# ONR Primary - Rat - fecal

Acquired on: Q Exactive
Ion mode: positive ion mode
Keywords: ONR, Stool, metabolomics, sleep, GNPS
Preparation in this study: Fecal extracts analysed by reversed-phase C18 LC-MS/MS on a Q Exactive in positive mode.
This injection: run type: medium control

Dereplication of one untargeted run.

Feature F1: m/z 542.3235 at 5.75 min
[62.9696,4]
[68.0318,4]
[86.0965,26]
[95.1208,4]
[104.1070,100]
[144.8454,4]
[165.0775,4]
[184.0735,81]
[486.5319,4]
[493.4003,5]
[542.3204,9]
Level 3: LPC 20:5 | C28H48NO7P | [M+H]+. The chain is known only by its carbons and double bonds.
Peak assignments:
  m/z 86.0965 C5H12N+
  m/z 104.1070 C5H14NO+
  m/z 184.0735 C5H15NO4P+
  m/z 542.3204 C28H49NO7P+ precursor

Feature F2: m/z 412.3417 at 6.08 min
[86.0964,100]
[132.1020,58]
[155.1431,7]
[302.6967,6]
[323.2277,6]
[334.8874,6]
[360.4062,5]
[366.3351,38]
Ion formula C24H46NO4+; adduct and structure open. Likely class: Carboxylic acids and derivatives.
Peak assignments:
  m/z 86.0964 C5H12N+
  m/z 132.1020 C6H14NO2+
  m/z 155.1431 C10H19O+

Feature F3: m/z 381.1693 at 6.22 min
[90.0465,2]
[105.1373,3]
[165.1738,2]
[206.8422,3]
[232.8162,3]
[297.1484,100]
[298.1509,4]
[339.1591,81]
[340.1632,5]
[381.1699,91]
Best ion formula, uncertain: C23H25O5+.
Peak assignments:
  m/z 297.1484 C19H21O3+ loss of C4H4O2
  m/z 339.1591 C21H23O4+ loss of C2H2O
  m/z 381.1699 C23H25O5+ precursor
Structure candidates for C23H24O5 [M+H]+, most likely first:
  CCC1=C(c2ccc(OC(C)=O)cc2)C(C)(C)Oc2cc(OC(C)=O)ccc21 0.14
  CC(=O)Oc1c(OC(C)=O)c2c(C)coc2c2ccc3c(c12)CCCC3(C)C 0.11
  [4-(7-acetyloxy-2-butyl-2H-chromen-3-yl)phenyl] acetate, CCCCC1Oc2cc(OC(C)=O)ccc2C=C1c1ccc(OC(C)=O)cc1 0.05
  none of these 0.70

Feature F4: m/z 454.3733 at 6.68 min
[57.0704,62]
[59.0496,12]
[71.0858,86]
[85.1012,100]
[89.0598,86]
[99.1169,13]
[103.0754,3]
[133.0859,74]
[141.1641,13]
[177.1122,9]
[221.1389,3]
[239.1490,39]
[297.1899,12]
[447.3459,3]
Ion C23H52NO7+, likely [M+NH4]+ of C23H48O7; structure open. Likely class: Organooxygen compounds.
Peak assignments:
  m/z 57.0704 C4H9+
  m/z 59.0496 C3H7O+
  m/z 71.0858 C5H11+
  m/z 85.1012 C6H13+
  m/z 89.0598 C4H9O2+
  m/z 99.1169 C7H15+
  m/z 133.0859 C6H13O3+
  m/z 141.1641 C10H21+
  m/z 177.1122 C8H17O4+
  m/z 239.1490 C10H23O6+
  m/z 297.1899 C13H29O7+
Structure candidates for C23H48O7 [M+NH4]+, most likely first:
  CCCCCCCCCCOCC(C)OCCOCCOCCOCCOCCO (in silico) 0.17
  none of these 0.83

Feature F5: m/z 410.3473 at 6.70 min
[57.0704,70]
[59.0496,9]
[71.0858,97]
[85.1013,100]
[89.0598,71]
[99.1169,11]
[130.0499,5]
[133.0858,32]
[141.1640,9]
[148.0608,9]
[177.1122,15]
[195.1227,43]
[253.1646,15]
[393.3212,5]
Ion C21H48NO6+, likely [M+NH4]+ of C21H44O6; structure open. Likely class: Organooxygen compounds.
Peak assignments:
  m/z 57.0704 C4H9+
  m/z 59.0496 C3H7O+
  m/z 71.0858 C5H11+
  m/z 85.1013 C6H13+
  m/z 99.1169 C7H15+
  m/z 141.1640 C10H21+
  m/z 195.1227 C8H19O5+
  m/z 253.1646 C11H25O6+
  m/z 393.3212 C21H45O6+ loss of NH3
Structure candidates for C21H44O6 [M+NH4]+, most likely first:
  CCCCCCCCCCOCC(C)OCCOCCOCCOCCO (in silico) 0.09
  CCCCCCCCCCOCCCOCCOCCOCCOCCO (in silico) 0.05
  none of these 0.86

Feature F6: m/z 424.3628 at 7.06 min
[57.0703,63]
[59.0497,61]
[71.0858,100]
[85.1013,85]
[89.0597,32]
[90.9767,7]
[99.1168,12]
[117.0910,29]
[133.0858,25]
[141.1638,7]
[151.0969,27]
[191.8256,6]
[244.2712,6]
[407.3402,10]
Ion C22H50NO6+, likely [M+NH4]+ of C22H46O6; structure open. Likely class: Organooxygen compounds.
Peak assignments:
  m/z 57.0703 C4H9+
  m/z 59.0497 C3H7O+
  m/z 71.0858 C5H11+
  m/z 85.1013 C6H13+
  m/z 99.1168 C7H15+
  m/z 117.0910 C6H13O2+
  m/z 141.1638 C10H21+
  m/z 151.0969 C6H15O4+

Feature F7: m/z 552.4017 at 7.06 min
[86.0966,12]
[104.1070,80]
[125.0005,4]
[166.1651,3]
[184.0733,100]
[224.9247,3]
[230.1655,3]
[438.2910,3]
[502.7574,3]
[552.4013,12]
lysophosphatidylcholine; LPC 20:0; C28H58NO7P; [M+H]+.
Peak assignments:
  m/z 86.0966 C5H12N+
  m/z 104.1070 C5H14NO+
  m/z 125.0005 C2H6O4P+
  m/z 184.0733 C5H15NO4P+
  m/z 552.4013 C28H59NO7P+ precursor

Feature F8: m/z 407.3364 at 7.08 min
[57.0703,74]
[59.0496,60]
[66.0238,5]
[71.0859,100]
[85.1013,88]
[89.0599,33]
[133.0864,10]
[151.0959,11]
Ion C22H47O6+, likely [M+H]+ of C22H46O6; structure open. Likely class: Organooxygen compounds.
Peak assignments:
  m/z 57.0703 C4H9+
  m/z 59.0496 C3H7O+
  m/z 71.0859 C5H11+
  m/z 85.1013 C6H13+
  m/z 151.0959 C6H15O4+
Structure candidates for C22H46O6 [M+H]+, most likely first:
  CCCCCCCCCCOCC(C)OCC(C)OCCOCCOCCO (in silico) 0.15
  none of these 0.85

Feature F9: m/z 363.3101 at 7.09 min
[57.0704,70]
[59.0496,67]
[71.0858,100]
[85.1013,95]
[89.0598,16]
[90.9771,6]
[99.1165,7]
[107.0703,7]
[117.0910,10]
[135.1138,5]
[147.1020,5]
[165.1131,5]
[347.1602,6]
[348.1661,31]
Ion C20H43O5+, likely [M+H]+ of C20H42O5; structure open. Likely class: Organooxygen compounds.
Peak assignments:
  m/z 57.0704 C4H9+
  m/z 59.0496 C3H7O+
  m/z 71.0858 C5H11+
  m/z 85.1013 C6H13+
  m/z 99.1165 C7H15+
  m/z 107.0703 C4H11O3+
  m/z 117.0910 C6H13O2+
  m/z 147.1020 C7H15O3+
Structure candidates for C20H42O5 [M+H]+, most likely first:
  CCCCCCCCCCOCC(C)OCC(C)OCCOCCO (in silico) 0.15
  none of these 0.85

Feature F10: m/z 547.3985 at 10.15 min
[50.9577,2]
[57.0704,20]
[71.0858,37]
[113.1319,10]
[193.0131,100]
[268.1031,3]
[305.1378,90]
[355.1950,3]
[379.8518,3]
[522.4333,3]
Ion formula C33H55O6+; adduct and structure open. Likely class: Benzene and substituted derivatives.
Peak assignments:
  m/z 57.0704 C4H9+
  m/z 71.0858 C5H11+
  m/z 113.1319 C8H17+
  m/z 193.0131 C9H5O5+
  m/z 305.1378 C17H21O5+
